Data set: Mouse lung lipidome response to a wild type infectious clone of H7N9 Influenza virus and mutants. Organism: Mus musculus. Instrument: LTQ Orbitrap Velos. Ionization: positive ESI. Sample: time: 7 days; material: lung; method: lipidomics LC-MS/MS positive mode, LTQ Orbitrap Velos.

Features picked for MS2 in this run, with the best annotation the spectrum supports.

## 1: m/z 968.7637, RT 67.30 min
strong (>30%): 91.0538 [C7H7+] 93.0694 [C7H9+] 95.0851 [C7H11+] 105.0693 [C8H9+] 107.0850 [C8H11+] 117.0694 [C9H9+] 119.0849 [C9H11+] 121.1005 [C9H13+] 131.0847 [C10H11+] 133.1004 [C10H13+] 145.1004 [C11H13+]
medium (5-30%): 109.1007 [C8H13+] 129.0692 [C10H9+] 135.1161 [C10H15+] 143.0846 [C11H11+] 147.1159 [C11H15+] 159.1156 [C12H15+] 161.1317 [C12H17+]
Interpretation: Likely formula C63H98O6 ([M+NH4]+, ion C63H102NO6+). Class: Glycerolipids. Estimated probability 0.98.

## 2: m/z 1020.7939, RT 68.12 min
strong (>30%): 91.0539 [C7H7+] 93.0695 [C7H9+] 95.0852 [C7H11+] 105.0694 [C8H9+] 117.0693 [C9H9+] 119.0849 [C9H11+] 121.1005 [C9H13+] 131.0848 [C10H11+] 133.1004 [C10H13+] 145.1004 [C11H13+]
medium (5-30%): 107.0850 [C8H11+] 109.1009 [C8H13+] 129.0694 [C10H9+] 143.0848 [C11H11+] 147.1158 [C11H15+] 159.1159 [C12H15+] 171.1156 [C13H15+] 203.1776 [C15H23+]
Interpretation: Likely formula C67H102O6 ([M+NH4]+, ion C67H106NO6+). Class: Glycerolipids. Estimated probability 0.95.

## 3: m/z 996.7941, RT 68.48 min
strong (>30%): 91.0539 [C7H7+] 93.0695 [C7H9+] 95.0852 [C7H11+] 105.0695 [C8H9+] 107.0851 [C8H11+] 109.1007 [C8H13+] 117.0693 [C9H9+] 119.0849 [C9H11+] 121.1006 [C9H13+] 131.0848 [C10H11+] 133.1005 [C10H13+] 135.1162 [C10H15+] 145.1004 [C11H13+] 147.1161 [C11H15+] 159.1161 [C12H15+] 171.1160 [C13H15+] 201.1627 [C15H21+] 651.5315 [C43H71O4+]
Interpretation: [M+NH4]+ of TG 62:12, C65H102O6 (rule-based lipid annotation).

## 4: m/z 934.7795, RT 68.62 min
strong (>30%): 95.0850 [C7H11+] 109.1007 [C8H13+] 121.1004 [C9H13+] 131.0847 [C10H11+] 135.1161 [C10H15+] 145.1003 [C11H13+] 339.2876 [C21H39O3+] 601.5146 [C39H69O4+] 635.4998 [C42H67O4+] 637.5148 [C42H69O4+]
medium (5-30%): 91.0540 [C7H7+] 93.0695 [C7H9+] 107.0850 [C8H11+] 119.0850 [C9H11+] 133.1006 [C10H13+] 159.1155 [C12H15+] 201.1622 [C15H21+] 337.2701
Interpretation: Level 3: TG 57:8 | C60H100O6 | [M+NH4]+.

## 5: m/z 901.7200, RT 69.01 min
strong (>30%): 901.7191 [C57H98NaO6+ precursor]
medium (5-30%): 575.4997 597.4813 [C37H66NaO4+] 599.4985 621.4810 [C39H66NaO4+] 623.4996 645.4807 [C41H66NaO4+]
weak (<5%): 91.0536 [C7H7+] 95.0851 [C7H11+] 109.1006 [C8H13+] 121.1006 [C9H13+] 239.2356 [C16H31O+] 313.2722 [C19H37O3+] 327.2277 [C20H32NaO2+] 337.2716 [C21H37O3+] 577.5132 [C35H70NaO4+] 619.4668 647.4960 [C41H68NaO4+]
Interpretation: Likely formula C57H98O6 ([M+Na]+, ion C57H98NaO6+). Class: Glycerolipids. Estimated probability 0.97.

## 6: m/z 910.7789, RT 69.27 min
strong (>30%): 91.0539 [C7H7+] 93.0695 [C7H9+] 95.0852 [C7H11+] 105.0694 [C8H9+] 109.1007 [C8H13+] 119.0849 [C9H11+] 121.1006 [C9H13+] 123.1161 [C9H15+] 131.0848 [C10H11+] 133.1005 [C10H13+] 135.1161 [C10H15+] 203.1781 [C15H23+] 339.2875 [C21H39O3+] 563.5006 [C36H67O4+] 577.5153 [C37H69O4+] 589.5161 [C38H69O4+] 611.4998 [C40H67O4+] 637.5155 [C42H69O4+]
Interpretation: triacylglycerol; TG 55:6; C58H100O6; [M+NH4]+.

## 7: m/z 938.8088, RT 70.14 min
strong (>30%): 91.0538 [C7H7+] 95.0853 [C7H11+] 97.1008 [C7H13+] 107.0851 [C8H11+] 109.1006 [C8H13+] 119.0847 [C9H11+] 121.1004 [C9H13+] 131.0848 [C10H11+] 133.1002 [C10H13+] 145.1002 [C11H13+] 203.1784 [C15H23+] 339.2882 [C21H39O3+] 589.5153 [C38H69O4+] 591.5300 [C38H71O4+] 617.5466 [C40H73O4+] 639.5281 641.5482 [C42H73O4+] 651.5262
Interpretation: Likely formula C60H104O6 ([M+NH4]+, ion C60H108NO6+). Class: Glycerolipids. Estimated probability 0.97.

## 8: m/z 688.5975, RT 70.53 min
strong (>30%): 369.3496 [C27H45+]
medium (5-30%): 669.8206 670.7674 671.6238
weak (<5%): 628.6722
Interpretation: Fragments are those of a cholesteryl ester. Mass fits CE 20:5, C47H74O2, as [M+NH4]+.

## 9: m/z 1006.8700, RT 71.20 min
strong (>30%): 91.0538 [C7H7+] 93.0694 [C7H9+] 95.0851 [C7H11+] 97.1007 [C7H13+] 105.0693 [C8H9+] 107.0850 [C8H11+] 109.1006 [C8H13+] 119.0848 [C9H11+] 121.1005 [C9H13+] 123.1160 [C9H15+] 131.0849 [C10H11+] 135.1161 [C10H15+] 657.5758 [C43H77O4+] 707.5915 [C47H79O4+] 709.6096 [C47H81O4+]
medium (5-30%): 133.1002 [C10H13+] 315.2664 [C22H35O+] 629.5467 [C41H73O4+]
Interpretation: triacylglycerol; TG 62:7; C65H112O6; [M+NH4]+.

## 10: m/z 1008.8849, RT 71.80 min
strong (>30%): 91.0539 [C7H7+] 93.0694 [C7H9+] 95.0851 [C7H11+] 105.0693 [C8H9+] 109.1006 [C8H13+] 119.0849 [C9H11+] 121.1005 [C9H13+] 123.1160 [C9H15+] 135.1161 [C10H15+]
medium (5-30%): 97.1007 [C7H13+] 107.0851 [C8H11+] 117.0693 [C9H9+] 131.0847 [C10H11+] 133.1004 [C10H13+] 145.1004 [C11H13+] 147.1161 [C11H15+] 149.1315 [C11H17+] 203.1779 [C15H23+]
Interpretation: Likely formula C65H114O6 ([M+NH4]+, ion C65H118NO6+). Class: Glycerolipids. Estimated probability 0.99.

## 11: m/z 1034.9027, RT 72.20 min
strong (>30%): 91.0538 [C7H7+] 93.0695 [C7H9+] 95.0850 [C7H11+] 97.1006 [C7H13+] 105.0695 [C8H9+] 107.0849 [C8H11+] 109.1007 [C8H13+] 117.0693 [C9H9+] 119.0848 [C9H11+] 121.1004 [C9H13+] 123.1159 [C9H15+] 131.0846 [C10H11+] 133.1004 [C10H13+] 135.1158 [C10H15+] 145.1006 [C11H13+] 685.6104 [C45H81O4+] 687.6245 [C45H83O4+] 713.6375 [C47H85O4+]
Interpretation: Ion formula probably C67H120NO6+.

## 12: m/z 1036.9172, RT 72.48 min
strong (>30%): 93.0694 [C7H9+] 95.0850 [C7H11+] 109.1006 [C8H13+] 121.1005 [C9H13+] 135.1161 [C10H15+] 315.2666 [C22H35O+] 653.5455 [C43H73O4+] 687.6237 [C45H83O4+] 737.6393 [C49H85O4+]
medium (5-30%): 91.0537 [C7H7+] 97.1007 [C7H13+] 105.0693 [C8H9+] 107.0849 [C8H11+] 119.0848 [C9H11+] 123.1161 [C9H15+] 133.1005 [C10H13+] 203.1781 [C15H23+] 349.3434 [C24H45O+]
Interpretation: Likely formula C67H118O6 ([M+NH4]+, ion C67H122NO6+). Estimated probability 0.96.

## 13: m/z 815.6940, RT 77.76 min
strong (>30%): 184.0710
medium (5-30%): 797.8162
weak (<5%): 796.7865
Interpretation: Lipid: SM 42:1;O2 (C47H95N2O6P, [M+H]+).
